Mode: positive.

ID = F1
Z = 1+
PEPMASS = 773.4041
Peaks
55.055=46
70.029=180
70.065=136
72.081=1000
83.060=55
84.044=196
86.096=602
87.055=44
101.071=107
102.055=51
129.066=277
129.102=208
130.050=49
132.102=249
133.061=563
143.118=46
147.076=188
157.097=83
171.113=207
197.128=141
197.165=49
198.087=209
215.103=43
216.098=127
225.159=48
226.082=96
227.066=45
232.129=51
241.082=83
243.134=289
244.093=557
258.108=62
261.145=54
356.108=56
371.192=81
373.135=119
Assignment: The ion is C33H57N8O13+. (p = 0.92). Eluted at 4.0 min.
Assigned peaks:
- 55.055 C4H7+
- 70.029 C3H4NO+
- 70.065 C4H8N+
- 72.081 C4H10N+
- 83.060 C4H7N2+
- 84.044 C4H6NO+
- 86.096 C5H12N+
- 87.055 C3H7N2O+
- 101.071 C4H9N2O+
- 102.055 C4H8NO2+
- 129.066 C5H9N2O2+
- 129.102 C6H13N2O+
- 130.050 C5H8NO3+
- 132.102 C6H14NO2+
- 133.061 C4H9N2O3+
- 143.118 C7H15N2O+
- 147.076 C5H11N2O3+
- 157.097 C7H13N2O2+
- 171.113 C8H15N2O2+
- 197.128 C10H17N2O2+
- 197.165 C11H21N2O+
- 198.087 C8H12N3O3+
- 216.098 C8H14N3O4+
- 225.159 C12H21N2O2+
- 226.082 C9H12N3O4+
- 227.066 C9H11N2O5+
- 232.129 C9H18N3O4+
- 241.082 C10H13N2O5+
- 243.134 C11H19N2O4+
- 244.093 C9H14N3O5+
- 258.108 C10H16N3O5+
- 261.145 C11H21N2O5+

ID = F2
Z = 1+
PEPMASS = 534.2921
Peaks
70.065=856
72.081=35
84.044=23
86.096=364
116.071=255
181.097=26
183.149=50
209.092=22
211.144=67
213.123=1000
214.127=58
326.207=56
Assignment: C26H40N5O7+; most likely C26H39N5O7 as [M+H]+. No structure assigned. (p = 0.96). Eluted at 4.0 min.
Assigned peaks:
- 70.065 C4H8N+
- 86.096 C5H12N+
- 116.071 C5H10NO2+
- 183.149 C10H19N2O+
- 211.144 C11H19N2O2+
- 213.123 C10H17N2O3+
- 326.207 C16H28N3O4+

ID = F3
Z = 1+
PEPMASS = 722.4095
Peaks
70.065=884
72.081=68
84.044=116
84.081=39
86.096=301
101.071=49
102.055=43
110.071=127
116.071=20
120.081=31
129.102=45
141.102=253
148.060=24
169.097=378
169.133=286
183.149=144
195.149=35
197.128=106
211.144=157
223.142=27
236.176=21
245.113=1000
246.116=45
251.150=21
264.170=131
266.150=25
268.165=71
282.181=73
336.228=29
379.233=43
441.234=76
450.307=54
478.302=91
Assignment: C34H56N7O10+; most likely C34H55N7O10 as [M+H]+. No structure assigned. (p = 0.92). Eluted at 4.1 min.
Chance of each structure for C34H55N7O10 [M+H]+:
- CC(C)CC(NC(=O)C1CCCN1C(=O)C(C)N)C(=O)N1CCCC1C(=O)NC(C(=O)N1CCCC1C(=O)NC(CCC(=O)O)C(=O)O)C(C)C (in silico): 0.17
- other: 0.83
Assigned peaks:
- 70.065 C4H8N+
- 72.081 C4H10N+
- 84.044 C4H6NO+
- 86.096 C5H12N+
- 101.071 C4H9N2O+
- 102.055 C4H8NO2+
- 110.071 C5H8N3+
- 129.102 C6H13N2O+
- 141.102 C7H13N2O+
- 169.097 C8H13N2O2+
- 169.133 C9H17N2O+
- 183.149 C10H19N2O+
- 197.128 C10H17N2O2+
- 211.144 C11H19N2O2+
- 245.113 C10H17N2O5+
- 264.170 C14H22N3O2+
- 268.165 C13H22N3O3+
- 282.181 C14H24N3O3+
- 441.234 C20H33N4O7+

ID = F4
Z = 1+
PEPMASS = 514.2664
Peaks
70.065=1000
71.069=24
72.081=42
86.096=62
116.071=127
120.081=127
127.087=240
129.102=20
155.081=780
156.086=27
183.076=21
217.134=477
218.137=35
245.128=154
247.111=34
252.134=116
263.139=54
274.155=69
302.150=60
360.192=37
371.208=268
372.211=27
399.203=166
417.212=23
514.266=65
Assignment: C26H36N5O6+; most likely C26H35N5O6 as [M+H]+. No structure assigned. (p = 1.00). Eluted at 4.1 min.
Chance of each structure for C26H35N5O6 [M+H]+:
- O=C(NCC(=O)N1CCCC1C(=O)NC(Cc1ccccc1)C(=O)N1CCCC1C(=O)O)C1CCCN1 (in silico): 0.21
- other: 0.79
Assigned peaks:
- 70.065 C4H8N+
- 72.081 C4H10N+
- 86.096 C5H12N+
- 116.071 C5H10NO2+
- 120.081 C8H10N+
- 127.087 C6H11N2O+
- 155.081 C7H11N2O2+
- 217.134 C13H17N2O+
- 245.128 C14H17N2O2+
- 252.134 C12H18N3O3+
- 263.139 C14H19N2O3+
- 274.155 C15H20N3O2+
- 302.150 C16H20N3O3+
- 371.208 C20H27N4O3+
- 399.203 C21H27N4O4+
- 514.266 C26H36N5O6+ (precursor)

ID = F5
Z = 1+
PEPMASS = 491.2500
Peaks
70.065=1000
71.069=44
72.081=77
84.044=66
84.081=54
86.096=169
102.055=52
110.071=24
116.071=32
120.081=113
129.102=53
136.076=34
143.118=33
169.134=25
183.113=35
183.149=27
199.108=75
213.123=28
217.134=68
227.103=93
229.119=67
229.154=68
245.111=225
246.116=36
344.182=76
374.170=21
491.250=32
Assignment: C24H35N4O7+; most likely C24H34N4O7 as [M+H]+. No structure assigned. Class: Polypeptides. (p = 0.94). Eluted at 4.1 min.
Chance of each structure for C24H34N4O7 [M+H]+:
- CC(C)C(NC(=O)C(CCC(=O)O)NC(=O)C1CCCN1C(=O)C(N)Cc1ccccc1)C(=O)O (in silico): 0.23
- other: 0.77
Assigned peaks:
- 70.065 C4H8N+
- 72.081 C4H10N+
- 84.044 C4H6NO+
- 84.081 C5H10N+
- 86.096 C5H12N+
- 102.055 C4H8NO2+
- 120.081 C8H10N+
- 129.102 C6H13N2O+
- 199.108 C9H15N2O3+
- 217.134 C13H17N2O+
- 227.103 C10H15N2O4+
- 229.119 C10H17N2O4+
- 229.154 C11H21N2O3+
- 344.182 C15H26N3O6+
- 491.250 C24H35N4O7+ (precursor)

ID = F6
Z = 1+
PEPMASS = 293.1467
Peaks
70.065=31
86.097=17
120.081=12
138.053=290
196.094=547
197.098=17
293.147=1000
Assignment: C13H22N2NaO4+; most likely C13H22N2O4 as [M+Na]+. No structure assigned. (p = 0.99). Eluted at 4.1 min.
Chance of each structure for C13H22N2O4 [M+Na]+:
- CCC(C)C(NC(C)=O)C(=O)N1CCCC1C(=O)O (in silico): 0.06
- CC(=O)NC(CC(C)C)C(=O)N1CCCC1C(=O)O: 0.04
- other: 0.90
Assigned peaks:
- 70.065 C4H8N+
- 138.053 C5H9NNaO2+
- 196.094 C8H15NNaO3+ (loss of C5H7NO)
- 293.147 C13H22N2NaO4+ (precursor)

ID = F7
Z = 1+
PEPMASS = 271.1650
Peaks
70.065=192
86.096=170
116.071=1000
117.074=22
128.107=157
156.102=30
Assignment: C13H23N2O4+; most likely C13H22N2O4 as [M+H]+. No structure assigned. Class: Carboxylic acids and derivatives. (p = 1.00). Eluted at 4.2 min.
Chance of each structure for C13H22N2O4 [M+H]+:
- CC(=O)NC(CC(C)C)C(=O)N1CCCC1C(=O)O: 0.10
- CCC(C)C(NC(C)=O)C(=O)N1CCCC1C(=O)O (in silico): 0.07
- other: 0.83
Assigned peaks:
- 70.065 C4H8N+
- 86.096 C5H12N+
- 116.071 C5H10NO2+
- 128.107 C7H14NO+

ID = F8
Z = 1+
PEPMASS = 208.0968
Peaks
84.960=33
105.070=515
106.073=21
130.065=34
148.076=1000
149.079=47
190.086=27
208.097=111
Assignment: C11H14NO3+; most likely C11H13NO3 as [M+H]+. No structure assigned. (p = 0.91). Eluted at 4.2 min.
Chance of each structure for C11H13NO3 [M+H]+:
- methyl 2-oxo-2-(2-phenylethylamino)acetate, COC(=O)C(=O)NCCc1ccccc1: 0.22
- 3-oxo-3-(2-phenylethylamino)propanoic acid, O=C(O)CC(=O)NCCc1ccccc1 (in silico): 0.14
- other: 0.64
Assigned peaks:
- 105.070 C8H9+
- 148.076 C9H10NO+ (loss of C2H4O2)
- 208.097 C11H14NO3+ (precursor)

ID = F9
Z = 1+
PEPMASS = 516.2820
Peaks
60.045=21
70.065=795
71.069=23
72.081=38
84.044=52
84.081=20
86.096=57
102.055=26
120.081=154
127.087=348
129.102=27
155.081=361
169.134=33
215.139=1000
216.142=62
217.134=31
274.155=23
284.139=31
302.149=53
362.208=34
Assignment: C26H38N5O6+; most likely C26H37N5O6 as [M+H]+. No structure assigned. (p = 0.99). Eluted at 4.3 min.
Chance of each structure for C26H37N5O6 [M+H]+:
- CC(C)C(NC(=O)C1CCCN1C(=O)C(Cc1ccccc1)NC(=O)C1CCCN1C(=O)CN)C(=O)O (in silico): 0.20
- other: 0.80
Assigned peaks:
- 70.065 C4H8N+
- 84.044 C4H6NO+
- 86.096 C5H12N+
- 120.081 C8H10N+
- 127.087 C6H11N2O+
- 155.081 C7H11N2O2+
- 215.139 C10H19N2O3+
- 302.149 C16H20N3O3+

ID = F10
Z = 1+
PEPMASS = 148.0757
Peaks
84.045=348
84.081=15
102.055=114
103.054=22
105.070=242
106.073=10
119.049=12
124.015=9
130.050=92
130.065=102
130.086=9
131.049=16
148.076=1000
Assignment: C9H10NO+; most likely C9H9NO as [M+H]+. No structure assigned. (p = 0.99). Eluted at 4.3 min.
Chance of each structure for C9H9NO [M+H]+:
- OC1=NCCc2ccccc21: 0.32
- 1,2-dihydroisoquinolin-3-ol, OC1=Cc2ccccc2CN1: 0.05
- other: 0.63
Assigned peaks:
- 84.045 C4H6NO+ (loss of C5H4)
- 103.054 C8H7+ (loss of CH3NO)
- 105.070 C8H9+ (loss of HNCO)
- 130.065 C9H8N+ (loss of H2O)
- 131.049 C9H7O+ (loss of NH3)
- 148.076 C9H10NO+ (precursor)

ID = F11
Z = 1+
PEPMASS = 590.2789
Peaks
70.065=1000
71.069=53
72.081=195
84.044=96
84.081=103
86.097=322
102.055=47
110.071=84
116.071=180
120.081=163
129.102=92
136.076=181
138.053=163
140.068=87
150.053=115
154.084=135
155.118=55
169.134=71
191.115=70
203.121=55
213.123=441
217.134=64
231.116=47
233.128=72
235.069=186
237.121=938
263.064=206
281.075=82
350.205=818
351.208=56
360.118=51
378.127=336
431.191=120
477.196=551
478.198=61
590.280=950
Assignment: C26H41N5NaO9+; most likely C26H41N5O9 as [M+Na]+. No structure assigned. (p = 0.98). Eluted at 4.3 min.
Assigned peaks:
- 70.065 C4H8N+
- 72.081 C4H10N+
- 84.044 C4H6NO+
- 84.081 C5H10N+
- 86.097 C5H12N+
- 102.055 C4H8NO2+
- 110.071 C5H8N3+
- 116.071 C5H10NO2+
- 120.081 C8H10N+
- 129.102 C6H13N2O+
- 136.076 C8H10NO+
- 138.053 C5H9NNaO2+
- 140.068 C5H11NNaO2+
- 150.053 C6H9NNaO2+
- 154.084 C6H13NNaO2+
- 155.118 C8H15N2O+
- 169.134 C9H17N2O+
- 191.115 C9H16N2NaO+
- 213.123 C10H17N2O3+
- 217.134 C13H17N2O+
- 231.116 C18H15+
- 233.128 C13H17N2O2+
- 235.069 C9H12N2NaO4+
- 237.121 C10H18N2NaO3+
- 263.064 C10H12N2NaO5+
- 281.075 C10H14N2NaO6+
- 350.205 C16H29N3NaO4+
- 378.127 C15H21N3NaO7+
- 431.191 C19H28N4NaO6+
- 477.196 C20H30N4NaO8+
- 590.280 C26H41N5NaO9+ (precursor)

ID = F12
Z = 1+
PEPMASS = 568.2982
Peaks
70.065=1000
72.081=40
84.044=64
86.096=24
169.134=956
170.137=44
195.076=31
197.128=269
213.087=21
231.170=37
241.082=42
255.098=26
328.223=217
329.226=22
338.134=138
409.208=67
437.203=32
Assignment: C26H42N5O9+; most likely C26H41N5O9 as [M+H]+. No structure assigned. (p = 0.99). Eluted at 4.3 min.
Chance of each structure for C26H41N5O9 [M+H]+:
- CC(C)CC(NC(=O)C(NC(=O)C1CCCN1C(=O)C(CCC(=O)O)NC(=O)C1CCC(=O)N1)C(C)C)C(=O)O (in silico): 0.12
- other: 0.88
Assigned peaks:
- 70.065 C4H8N+
- 72.081 C4H10N+
- 84.044 C4H6NO+
- 169.134 C9H17N2O+
- 197.128 C10H17N2O2+
- 241.082 C10H13N2O5+
- 328.223 C16H30N3O4+
- 338.134 C15H20N3O6+
- 409.208 C19H29N4O6+

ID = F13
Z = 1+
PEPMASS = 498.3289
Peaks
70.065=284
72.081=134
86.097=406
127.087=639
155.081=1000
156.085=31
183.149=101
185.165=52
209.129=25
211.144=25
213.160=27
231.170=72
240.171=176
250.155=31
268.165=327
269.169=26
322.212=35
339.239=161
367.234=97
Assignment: C24H44N5O6+; most likely C24H43N5O6 as [M+H]+. No structure assigned. (p = 0.99). Eluted at 4.3 min.
Assigned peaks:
- 70.065 C4H8N+
- 72.081 C4H10N+
- 86.097 C5H12N+
- 127.087 C6H11N2O+
- 155.081 C7H11N2O2+
- 183.149 C10H19N2O+
- 185.165 C10H21N2O+
- 231.170 C11H23N2O3+
- 240.171 C12H22N3O2+
- 268.165 C13H22N3O3+
- 339.239 C17H31N4O3+
- 367.234 C18H31N4O4+

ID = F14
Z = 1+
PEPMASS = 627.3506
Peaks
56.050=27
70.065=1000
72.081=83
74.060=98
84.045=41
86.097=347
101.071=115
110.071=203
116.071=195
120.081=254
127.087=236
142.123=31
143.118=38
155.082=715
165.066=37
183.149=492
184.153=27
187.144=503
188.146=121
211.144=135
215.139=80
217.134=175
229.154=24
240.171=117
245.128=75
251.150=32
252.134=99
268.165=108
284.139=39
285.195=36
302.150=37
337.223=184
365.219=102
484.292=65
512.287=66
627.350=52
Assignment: C32H47N6O7+; most likely C32H46N6O7 as [M+H]+. No structure assigned. (p = 0.97). Eluted at 4.4 min.
Chance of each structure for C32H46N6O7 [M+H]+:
- CC(C)CC(NC(=O)C1CCCN1C(=O)CNC(=O)C1CCCN1C(=O)C(N)Cc1ccccc1)C(=O)N1CCCC1C(=O)O (in silico): 0.07
- CCC(C)C(NC(=O)C1CCCN1C(=O)CNC(=O)C1CCCN1C(=O)C(N)Cc1ccccc1)C(=O)N1CCCC1C(=O)O (in silico): 0.03
- other: 0.90
Assigned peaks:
- 70.065 C4H8N+
- 72.081 C4H10N+
- 74.060 C3H8NO+
- 84.045 C4H6NO+
- 86.097 C5H12N+
- 101.071 C4H9N2O+
- 110.071 C5H8N3+
- 116.071 C5H10NO2+
- 120.081 C8H10N+
- 127.087 C6H11N2O+
- 155.082 C7H11N2O2+
- 183.149 C10H19N2O+
- 187.144 C9H19N2O2+
- 211.144 C11H19N2O2+
- 215.139 C10H19N2O3+
- 217.134 C13H17N2O+
- 240.171 C12H22N3O2+
- 245.128 C14H17N2O2+
- 252.134 C12H18N3O3+
- 268.165 C13H22N3O3+
- 365.219 C18H29N4O4+
- 484.292 C26H38N5O4+
- 512.287 C27H38N5O5+
- 627.350 C32H47N6O7+ (precursor)

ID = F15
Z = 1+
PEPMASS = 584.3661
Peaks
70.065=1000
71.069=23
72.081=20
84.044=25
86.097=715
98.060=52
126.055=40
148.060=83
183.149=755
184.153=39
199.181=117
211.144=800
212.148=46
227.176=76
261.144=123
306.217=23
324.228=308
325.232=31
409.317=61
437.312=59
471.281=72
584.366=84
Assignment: C28H50N5O8+; most likely C28H49N5O8 as [M+H]+. No structure assigned. (p = 1.00). Eluted at 4.4 min.
Assigned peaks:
- 70.065 C4H8N+
- 86.097 C5H12N+
- 98.060 C5H8NO+
- 126.055 C6H8NO2+
- 148.060 C5H10NO4+
- 183.149 C10H19N2O+
- 199.181 C11H23N2O+
- 211.144 C11H19N2O2+
- 227.176 C12H23N2O2+
- 261.144 C11H21N2O5+
- 324.228 C17H30N3O3+
- 471.281 C22H39N4O7+
- 584.366 C28H50N5O8+ (precursor)

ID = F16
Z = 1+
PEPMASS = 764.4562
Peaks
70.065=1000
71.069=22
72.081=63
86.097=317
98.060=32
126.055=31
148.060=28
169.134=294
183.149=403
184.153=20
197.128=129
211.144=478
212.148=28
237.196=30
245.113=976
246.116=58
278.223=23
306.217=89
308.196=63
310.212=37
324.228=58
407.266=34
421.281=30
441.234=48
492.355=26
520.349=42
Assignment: C37H62N7O10+; most likely C37H61N7O10 as [M+H]+. No structure assigned. Class: Polypeptides. (p = 0.93). Eluted at 4.4 min.
Assigned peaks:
- 70.065 C4H8N+
- 72.081 C4H10N+
- 86.097 C5H12N+
- 169.134 C9H17N2O+
- 183.149 C10H19N2O+
- 197.128 C10H17N2O2+
- 211.144 C11H19N2O2+
- 245.113 C10H17N2O5+
- 306.217 C17H28N3O2+
- 308.196 C16H26N3O3+
- 324.228 C17H30N3O3+
- 441.234 C20H33N4O7+

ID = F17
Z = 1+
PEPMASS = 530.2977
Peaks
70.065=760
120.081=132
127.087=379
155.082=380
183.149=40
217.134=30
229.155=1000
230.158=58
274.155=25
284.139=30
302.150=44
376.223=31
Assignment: C27H40N5O6+; most likely C27H39N5O6 as [M+H]+. No structure assigned. (p = 1.00). Eluted at 4.5 min.
Chance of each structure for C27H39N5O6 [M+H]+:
- CCC(C)C(NC(=O)C1CCCN1C(=O)C(Cc1ccccc1)NC(=O)C1CCCN1C(=O)CN)C(=O)O: 0.49
- CC(C)CC(NC(=O)C1CCCN1C(=O)C(Cc1ccccc1)NC(=O)C1CCCN1C(=O)CN)C(=O)O: 0.21
- other: 0.30
Assigned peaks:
- 70.065 C4H8N+
- 120.081 C8H10N+
- 127.087 C6H11N2O+
- 155.082 C7H11N2O2+
- 183.149 C10H19N2O+
- 229.155 C11H21N2O3+
- 302.150 C16H20N3O3+

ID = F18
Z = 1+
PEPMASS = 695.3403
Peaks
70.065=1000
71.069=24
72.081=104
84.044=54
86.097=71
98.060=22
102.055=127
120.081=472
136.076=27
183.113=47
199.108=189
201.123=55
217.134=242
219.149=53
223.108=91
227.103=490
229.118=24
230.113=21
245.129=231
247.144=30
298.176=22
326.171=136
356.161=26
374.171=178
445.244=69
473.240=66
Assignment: C35H47N6O9+; most likely C35H46N6O9 as [M+H]+. No structure assigned. (p = 0.97). Eluted at 4.5 min.
Chance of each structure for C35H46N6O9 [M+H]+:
- CC(C)C(NC(=O)C(CCC(=O)O)NC(=O)C1CCCN1C(=O)C(N)Cc1ccccc1)C(=O)NC(Cc1ccccc1)C(=O)NCC(=O)O (in silico): 0.20
- other: 0.80
Assigned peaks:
- 70.065 C4H8N+
- 72.081 C4H10N+
- 84.044 C4H6NO+
- 86.097 C5H12N+
- 102.055 C4H8NO2+
- 120.081 C8H10N+
- 183.113 C9H15N2O2+
- 199.108 C9H15N2O3+
- 201.123 C9H17N2O3+
- 217.134 C13H17N2O+
- 219.149 C13H19N2O+
- 223.108 C11H15N2O3+
- 227.103 C10H15N2O4+
- 245.129 C14H17N2O2+
- 326.171 C15H24N3O5+
- 374.171 C19H24N3O5+
- 473.240 C24H33N4O6+

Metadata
Sample origin: Escherichia coli
Mass spectrometer: Q Exactive
Preparation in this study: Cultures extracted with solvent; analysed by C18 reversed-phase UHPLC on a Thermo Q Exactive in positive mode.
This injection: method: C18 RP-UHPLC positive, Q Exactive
Study: cheese cultures - Jan 2018
Keywords: cheese, bacteria, fungi, untargeted
